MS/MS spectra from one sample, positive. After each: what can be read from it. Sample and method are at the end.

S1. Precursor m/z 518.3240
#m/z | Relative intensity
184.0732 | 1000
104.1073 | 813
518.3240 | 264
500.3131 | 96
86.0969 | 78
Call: [M+H]+ of LPC 18:3, C26H48NO7P (rule-based lipid annotation). tR 7.6 min.
Peaks: 518.3240 = precursor; 500.3131 = C26H47NO6P+ (loss of H2O); 184.0732 = C5H15NO4P+; 104.1073 = C5H14NO+; 86.0969 = C5H12N+

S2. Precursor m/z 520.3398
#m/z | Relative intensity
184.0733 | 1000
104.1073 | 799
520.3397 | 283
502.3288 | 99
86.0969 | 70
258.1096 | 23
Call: Level 3: LPC 18:2 | C26H50NO7P | [M+H]+. tR 7.9 min.
Peaks: 520.3397 = precursor; 502.3288 = C26H49NO6P+ (loss of H2O); 184.0733 = C5H15NO4P+; 104.1073 = C5H14NO+; 86.0969 = C5H12N+

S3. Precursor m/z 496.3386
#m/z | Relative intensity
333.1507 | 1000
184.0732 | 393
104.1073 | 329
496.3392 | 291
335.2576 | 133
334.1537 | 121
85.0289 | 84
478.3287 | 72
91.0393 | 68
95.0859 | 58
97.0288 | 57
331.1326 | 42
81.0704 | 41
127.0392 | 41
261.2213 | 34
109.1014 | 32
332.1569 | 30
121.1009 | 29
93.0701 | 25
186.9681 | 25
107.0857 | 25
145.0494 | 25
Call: Fragments are those of a lysophosphatidylcholine. Mass fits LPC 16:0, C24H50NO7P, as [M+H]+. tR 8.5 min.
Peaks: 496.3392 = precursor; 478.3287 = C24H49NO6P+ (loss of H2O); 335.2576 = C21H35O3+; 184.0732 = C5H15NO4P+; 127.0392 = C6H7O3+; 104.1073 = C5H14NO+; 97.0288 = C5H5O2+; 95.0859 = C7H11+; 91.0393 = C3H7O3+; 85.0289 = C4H5O2+; 81.0704 = C6H9+

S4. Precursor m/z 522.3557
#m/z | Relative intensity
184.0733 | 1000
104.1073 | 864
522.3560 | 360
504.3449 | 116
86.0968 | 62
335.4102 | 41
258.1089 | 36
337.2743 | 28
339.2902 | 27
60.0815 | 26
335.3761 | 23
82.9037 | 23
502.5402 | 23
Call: Level 3: LPC 18:1 | C26H52NO7P | [M+H]+. Double-bond position and branching are not determined. tR 7.0 min.
Peaks: 522.3560 = precursor; 504.3449 = C26H51NO6P+ (loss of H2O); 184.0733 = C5H15NO4P+; 104.1073 = C5H14NO+; 86.0968 = C5H12N+

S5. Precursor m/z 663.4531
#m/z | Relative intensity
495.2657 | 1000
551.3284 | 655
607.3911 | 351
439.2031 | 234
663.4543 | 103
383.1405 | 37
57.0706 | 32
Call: [M+H]+, C42H63O4P, c1(C(C)(C)C)ccc(OP(=O)(Oc2ccc(C(C)(C)C)cc2C(C)(C)C)Oc2ccc(C(C)(C)C)cc2C(C)(C)C)c(C(C)(C)C)c1, Tris(2,4-di-tert-butylphenyl)phosphate [level 2] No standard was run, so an isomer is possible. (Organic acids and derivatives / Organic phosphoric acids and derivatives). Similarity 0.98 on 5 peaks. tR 8.2 min.
Peaks: 663.4543 = precursor; 607.3911 = C38H56O4P+ (loss of C4H8); 551.3284 = C34H48O4P+; 495.2657 = C30H40O4P+; 439.2031 = C26H32O4P+; 383.1405 = C22H24O4P+

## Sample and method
Species: Malus domestica
Mass spectrometer: Orbitrap Fusion
Material: leaf
Setting: botanical garden, adult live plants
Study: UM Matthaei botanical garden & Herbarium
Keywords: Plant peptides
